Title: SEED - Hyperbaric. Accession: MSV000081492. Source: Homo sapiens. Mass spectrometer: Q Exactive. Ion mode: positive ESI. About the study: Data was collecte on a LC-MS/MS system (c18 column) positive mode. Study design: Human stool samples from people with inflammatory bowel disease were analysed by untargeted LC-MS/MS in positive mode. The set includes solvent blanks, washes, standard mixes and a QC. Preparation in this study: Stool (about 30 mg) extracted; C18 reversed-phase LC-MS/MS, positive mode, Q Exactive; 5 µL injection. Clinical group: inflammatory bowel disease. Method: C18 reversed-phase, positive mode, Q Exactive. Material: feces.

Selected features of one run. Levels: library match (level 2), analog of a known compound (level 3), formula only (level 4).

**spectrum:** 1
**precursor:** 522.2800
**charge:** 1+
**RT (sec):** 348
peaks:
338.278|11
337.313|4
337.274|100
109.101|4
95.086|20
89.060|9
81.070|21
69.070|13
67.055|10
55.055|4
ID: Ion formula C24H45NO9P+; adduct and structure open. (p = 0.99).
Peaks: m/z 55.055 C4H7+; m/z 67.055 C5H7+; m/z 69.070 C5H9+; m/z 81.070 C6H9+; m/z 89.060 C4H9O2+; m/z 95.086 C7H11+; m/z 337.274 C21H37O3+ (loss of C3H8NO6P)

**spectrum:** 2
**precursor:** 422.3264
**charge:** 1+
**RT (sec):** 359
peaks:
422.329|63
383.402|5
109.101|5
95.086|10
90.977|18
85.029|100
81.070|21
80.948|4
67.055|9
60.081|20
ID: Ion formula C25H44NO4+; adduct and structure open. Likely class: Fatty Acyls. (p = 1.00).
Peaks: m/z 60.081 C3H10N+; m/z 67.055 C5H7+; m/z 81.070 C6H9+; m/z 85.029 C4H5O2+; m/z 95.086 C7H11+; m/z 109.101 C8H13+; m/z 422.329 precursor

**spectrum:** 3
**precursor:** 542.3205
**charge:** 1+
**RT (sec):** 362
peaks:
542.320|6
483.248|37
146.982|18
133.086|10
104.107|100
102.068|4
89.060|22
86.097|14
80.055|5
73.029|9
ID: Ion C26H50NNaO7P+, likely [M+Na]+ of C26H50NO7P; structure open. (p = 0.96).
Peaks: m/z 73.029 C3H5O2+; m/z 86.097 C5H12N+; m/z 104.107 C5H14NO+; m/z 146.982 C2H5NaO4P+; m/z 483.248 C23H41NaO7P+ (loss of C3H9N); m/z 542.320 precursor

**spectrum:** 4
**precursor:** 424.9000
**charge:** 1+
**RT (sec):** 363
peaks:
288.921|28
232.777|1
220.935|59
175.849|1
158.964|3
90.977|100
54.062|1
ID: Unknown.

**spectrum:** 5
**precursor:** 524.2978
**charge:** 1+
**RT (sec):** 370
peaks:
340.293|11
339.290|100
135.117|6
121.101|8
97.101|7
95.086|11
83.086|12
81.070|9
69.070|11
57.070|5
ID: Ion formula C24H47NO9P+; adduct and structure open. (p = 1.00).
Peaks: m/z 57.070 C4H9+; m/z 69.070 C5H9+; m/z 81.070 C6H9+; m/z 83.086 C6H11+; m/z 95.086 C7H11+; m/z 97.101 C7H13+; m/z 121.101 C9H13+; m/z 135.117 C10H15+; m/z 339.290 C21H39O3+ (loss of C3H8NO6P)

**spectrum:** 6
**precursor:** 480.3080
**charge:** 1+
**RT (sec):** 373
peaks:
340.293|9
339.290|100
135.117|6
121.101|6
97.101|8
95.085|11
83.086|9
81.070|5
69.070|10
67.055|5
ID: [M+H]+ of LPE 18:1, C23H46NO7P (rule-based lipid annotation).
Peaks: m/z 67.055 C5H7+; m/z 69.070 C5H9+; m/z 81.070 C6H9+; m/z 83.086 C6H11+; m/z 95.085 C7H11+; m/z 97.101 C7H13+; m/z 121.101 C9H13+; m/z 135.117 C10H15+; m/z 339.290 C21H39O3+ (loss of C2H8NO4P)

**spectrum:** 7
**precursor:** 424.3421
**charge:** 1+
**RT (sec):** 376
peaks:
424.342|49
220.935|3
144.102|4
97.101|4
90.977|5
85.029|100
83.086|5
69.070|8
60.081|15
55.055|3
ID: Ion formula C25H46NO4+; adduct and structure open. (p = 1.00).
Peaks: m/z 60.081 C3H10N+; m/z 69.070 C5H9+; m/z 83.086 C6H11+; m/z 85.029 C4H5O2+; m/z 424.342 precursor

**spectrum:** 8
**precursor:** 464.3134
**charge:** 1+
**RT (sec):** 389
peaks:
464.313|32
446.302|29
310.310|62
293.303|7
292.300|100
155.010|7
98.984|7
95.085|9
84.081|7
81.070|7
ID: Ion C23H47NO6P+, likely [M+H]+ of C23H46NO6P; structure open. (p = 0.98).
Peaks: m/z 81.070 C6H9+; m/z 84.081 C5H10N+; m/z 95.085 C7H11+; m/z 98.984 H4O4P+; m/z 155.010 C3H8O5P+; m/z 292.300 C20H38N+ (loss of C3H9O6P); m/z 310.310 C20H40NO+ (loss of C3H7O5P); m/z 446.302 C23H45NO5P+ (loss of H2O); m/z 464.313 precursor
Structure candidates for C23H46NO6P [M+H]+, most likely first: CCCCCC=CCC=CCCCCCCCCNCCOP(=O)(O)OCC(O)CO (in silico): 0.13; none of these: 0.87

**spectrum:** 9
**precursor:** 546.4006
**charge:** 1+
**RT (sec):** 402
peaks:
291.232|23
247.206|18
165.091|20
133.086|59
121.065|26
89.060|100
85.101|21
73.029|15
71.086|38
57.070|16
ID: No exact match. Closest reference: Nonoxynol-9, CCCCCCCCCc1ccc(OCCOCCOCCOCCOCCOCCOCCOCCOCCO)cc1 ([M+NH4]+ 634.4525), shifted by -88.0524 (-C4H8O2). Formula C29H52O8, [M+NH4]+. The scaffold is a hypothesis.
Peaks: m/z 57.070 C4H9+; m/z 71.086 C5H11+; m/z 85.101 C6H13+; m/z 121.065 C8H9O+; m/z 165.091 C10H13O2+; m/z 247.206 C17H27O+; m/z 291.232 C19H31O2+

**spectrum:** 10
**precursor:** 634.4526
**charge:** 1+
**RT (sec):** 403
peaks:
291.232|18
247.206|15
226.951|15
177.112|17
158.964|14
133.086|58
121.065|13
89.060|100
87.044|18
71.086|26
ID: [M+NH4]+ of C33H60O10. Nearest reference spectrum Nonoxynol-9, c1cc(OCCOCCOCCOCCOCCOCCOCCOCCOCCO)ccc1CCCCCCCCC; the fit is partial, so an isomer is as likely.
Peaks: m/z 71.086 C5H11+; m/z 87.044 C4H7O2+; m/z 89.060 C4H9O2+; m/z 121.065 C8H9O+; m/z 133.086 C6H13O3+; m/z 177.112 C8H17O4+; m/z 247.206 C17H27O+; m/z 291.232 C19H31O2+

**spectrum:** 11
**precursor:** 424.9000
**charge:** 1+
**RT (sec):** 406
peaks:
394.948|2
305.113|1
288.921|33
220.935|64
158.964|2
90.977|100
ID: No annotation.

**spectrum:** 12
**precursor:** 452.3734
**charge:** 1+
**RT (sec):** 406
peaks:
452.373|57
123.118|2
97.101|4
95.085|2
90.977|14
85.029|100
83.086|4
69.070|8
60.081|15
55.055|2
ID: Ion formula C27H50NO4+; adduct and structure open. (p = 1.00).
Peaks: m/z 60.081 C3H10N+; m/z 69.070 C5H9+; m/z 85.029 C4H5O2+; m/z 452.373 precursor

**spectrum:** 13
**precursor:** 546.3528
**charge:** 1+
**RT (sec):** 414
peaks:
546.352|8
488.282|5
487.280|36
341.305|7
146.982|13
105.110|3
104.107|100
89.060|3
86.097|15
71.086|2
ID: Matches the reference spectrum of LPC 18:0: C26H54NO7P, ion [M+Na]+.
Peaks: m/z 71.086 C5H11+; m/z 86.097 C5H12N+; m/z 104.107 C5H14NO+; m/z 146.982 C2H5NaO4P+; m/z 341.305 C21H41O3+; m/z 487.280 C23H45NaO7P+ (loss of C3H9N); m/z 546.352 precursor

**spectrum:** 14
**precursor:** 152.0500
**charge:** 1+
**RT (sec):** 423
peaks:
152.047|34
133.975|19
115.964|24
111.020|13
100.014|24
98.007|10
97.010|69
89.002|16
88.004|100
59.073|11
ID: No confident match or formula.

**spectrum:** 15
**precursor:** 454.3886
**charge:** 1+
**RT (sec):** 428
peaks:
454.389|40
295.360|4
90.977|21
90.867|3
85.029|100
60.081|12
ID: Ion formula C27H52NO4+; adduct and structure open. (p = 0.97).
Peaks: m/z 60.081 C3H10N+; m/z 85.029 C4H5O2+; m/z 454.389 precursor

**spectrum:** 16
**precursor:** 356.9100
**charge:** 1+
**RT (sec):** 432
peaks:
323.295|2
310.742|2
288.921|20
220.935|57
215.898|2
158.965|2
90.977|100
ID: Not annotated.

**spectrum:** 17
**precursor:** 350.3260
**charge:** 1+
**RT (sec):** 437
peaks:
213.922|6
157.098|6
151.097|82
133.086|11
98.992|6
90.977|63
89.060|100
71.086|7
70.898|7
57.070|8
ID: Ion C19H44NO4+, likely [M+NH4]+ of C19H40O4; structure open. (p = 0.92).
Peaks: m/z 57.070 C4H9+; m/z 71.086 C5H11+; m/z 151.097 C6H15O4+ (loss of C13H29N)
Structure candidates for C19H40O4 [M+NH4]+, most likely first: 2-[2-(2-tridecoxyethoxy)ethoxy]ethanol, CCCCCCCCCCCCCOCCOCCOCCO: 0.50; 2-[2-(2-tridecan-2-yloxyethoxy)ethoxy]ethanol, CCCCCCCCCCCC(C)OCCOCCOCCO: 0.09; none of these: 0.41

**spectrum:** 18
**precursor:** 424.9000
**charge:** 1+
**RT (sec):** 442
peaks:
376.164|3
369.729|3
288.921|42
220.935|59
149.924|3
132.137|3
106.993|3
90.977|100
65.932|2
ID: Not annotated.

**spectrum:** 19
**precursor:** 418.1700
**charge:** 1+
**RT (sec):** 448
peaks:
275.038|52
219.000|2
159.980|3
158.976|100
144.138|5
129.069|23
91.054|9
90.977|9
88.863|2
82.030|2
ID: Ion formula C24H30Cl2NO+; adduct and structure open. (p = 0.93).
Peaks: m/z 91.054 C7H7+; m/z 129.069 C10H9+; m/z 144.138 C8H18NO+; m/z 158.976 C7H5Cl2+; m/z 275.038 C16H13Cl2+ (loss of C8H17NO)

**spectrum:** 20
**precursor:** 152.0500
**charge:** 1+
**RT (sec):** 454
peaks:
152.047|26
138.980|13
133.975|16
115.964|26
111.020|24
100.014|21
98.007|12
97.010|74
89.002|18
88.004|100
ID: Unassigned.

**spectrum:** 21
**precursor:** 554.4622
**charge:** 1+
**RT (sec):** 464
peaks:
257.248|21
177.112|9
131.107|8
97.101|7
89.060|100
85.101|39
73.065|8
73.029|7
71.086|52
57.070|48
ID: Ion C29H64NO8+, likely [M+NH4]+ of C29H60O8; structure open. Likely class: Organooxygen compounds. (p = 0.95).
Peaks: m/z 57.070 C4H9+; m/z 71.086 C5H11+; m/z 73.029 C3H5O2+; m/z 73.065 C4H9O+; m/z 85.101 C6H13+; m/z 97.101 C7H13+; m/z 131.107 C7H15O2+; m/z 257.248 C16H33O2+
Structure candidates for C29H60O8 [M+NH4]+, most likely first: CCCCCCCCCCCCOCC(C)OCC(C)OCC(C)OCCOCCOCCOCCO: 0.24; CCCCCCCCCCCCCOCC(C)OCC(C)OCCOCCOCCOCCOCCO: 0.08; CCCCCCCCCCCCCCOCC(C)OCCOCCOCCOCCOCCOCCO: 0.06; CCCCCCCCCCCCCCCOCCOCCOCCOCCOCCOCCOCCO: 0.06; CCCCCCCCCCCOCC(C)OCC(C)OCC(C)OCC(C)OCCOCCOCCO (in silico): 0.04; none of these: 0.52

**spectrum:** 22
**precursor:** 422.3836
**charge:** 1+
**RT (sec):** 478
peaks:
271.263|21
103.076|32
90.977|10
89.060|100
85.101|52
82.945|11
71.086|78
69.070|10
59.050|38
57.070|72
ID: Ion C23H52NO5+, likely [M+NH4]+ of C23H48O5; structure open. (p = 0.91).
Peaks: m/z 57.070 C4H9+; m/z 59.050 C3H7O+; m/z 69.070 C5H9+; m/z 71.086 C5H11+; m/z 85.101 C6H13+; m/z 103.076 C5H11O2+

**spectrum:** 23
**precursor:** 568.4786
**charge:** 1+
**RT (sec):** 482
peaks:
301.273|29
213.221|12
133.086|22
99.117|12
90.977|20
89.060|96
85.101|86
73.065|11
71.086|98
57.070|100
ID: Ion C30H66NO8+, likely [M+NH4]+ of C30H62O8; structure open. (p = 0.98).
Peaks: m/z 57.070 C4H9+; m/z 71.086 C5H11+; m/z 73.065 C4H9O+; m/z 85.101 C6H13+; m/z 99.117 C7H15+; m/z 213.221 C14H29O+; m/z 301.273 C18H37O3+

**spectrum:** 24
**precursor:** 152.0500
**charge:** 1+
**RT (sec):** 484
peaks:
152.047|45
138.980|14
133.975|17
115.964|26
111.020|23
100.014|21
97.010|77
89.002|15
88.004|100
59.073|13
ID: No annotation.

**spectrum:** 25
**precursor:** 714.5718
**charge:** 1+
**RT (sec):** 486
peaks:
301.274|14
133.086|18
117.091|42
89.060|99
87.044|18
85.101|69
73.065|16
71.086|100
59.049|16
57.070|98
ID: Ion C37H80NO11+, likely [M+NH4]+ of C37H76O11; structure open. (p = 0.93).
Peaks: m/z 57.070 C4H9+; m/z 59.049 C3H7O+; m/z 71.086 C5H11+; m/z 73.065 C4H9O+; m/z 85.101 C6H13+; m/z 87.044 C4H7O2+; m/z 117.091 C6H13O2+; m/z 301.274 C18H37O3+

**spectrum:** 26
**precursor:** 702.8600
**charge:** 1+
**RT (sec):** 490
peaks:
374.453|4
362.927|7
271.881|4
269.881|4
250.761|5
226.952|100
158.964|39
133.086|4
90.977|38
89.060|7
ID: Unassigned.

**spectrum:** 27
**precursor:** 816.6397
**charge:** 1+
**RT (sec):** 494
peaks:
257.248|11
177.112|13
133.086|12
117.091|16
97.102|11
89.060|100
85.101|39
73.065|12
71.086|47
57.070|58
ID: Ion C42H90NO13+, likely [M+NH4]+ of C42H86O13; structure open. (p = 0.96).
Peaks: m/z 57.070 C4H9+; m/z 71.086 C5H11+; m/z 73.065 C4H9O+; m/z 85.101 C6H13+; m/z 89.060 C4H9O2+; m/z 97.102 C7H13+; m/z 117.091 C6H13O2+; m/z 133.086 C6H13O3+; m/z 177.112 C8H17O4+; m/z 257.248 C16H33O2+
Structure candidates for C42H86O13 [M+NH4]+, most likely first: CCCCCCCCCCCCCCCCCCOCCOCCOCCOCCOCCOCCOCCOCCOCCOCCOCCOCCO: 0.49; none of these: 0.51

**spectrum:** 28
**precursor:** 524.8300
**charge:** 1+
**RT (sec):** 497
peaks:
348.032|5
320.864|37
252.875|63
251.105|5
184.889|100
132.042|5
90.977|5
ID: Unknown.

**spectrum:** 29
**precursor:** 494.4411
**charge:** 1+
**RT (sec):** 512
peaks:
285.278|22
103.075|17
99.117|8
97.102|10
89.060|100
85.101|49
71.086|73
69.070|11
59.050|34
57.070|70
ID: Ion C27H60NO6+, likely [M+NH4]+ of C27H56O6; structure open. (p = 0.95).
Peaks: m/z 57.070 C4H9+; m/z 59.050 C3H7O+; m/z 69.070 C5H9+; m/z 71.086 C5H11+; m/z 85.101 C6H13+; m/z 97.102 C7H13+; m/z 99.117 C7H15+; m/z 103.075 C5H11O2+
Structure candidates for C27H56O6 [M+NH4]+, most likely first: CCCCCCCCCCCCOCC(C)OCC(C)OCC(C)OCC(C)OCC(C)O (in silico): 0.19; CCCCCCCCCCCCOC(C)COC(C)COC(C)COC(C)COC(C)CO: 0.12; none of these: 0.69

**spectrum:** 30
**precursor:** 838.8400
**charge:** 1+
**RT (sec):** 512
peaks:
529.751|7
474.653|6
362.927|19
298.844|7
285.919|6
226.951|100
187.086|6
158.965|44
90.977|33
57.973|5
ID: Unknown.
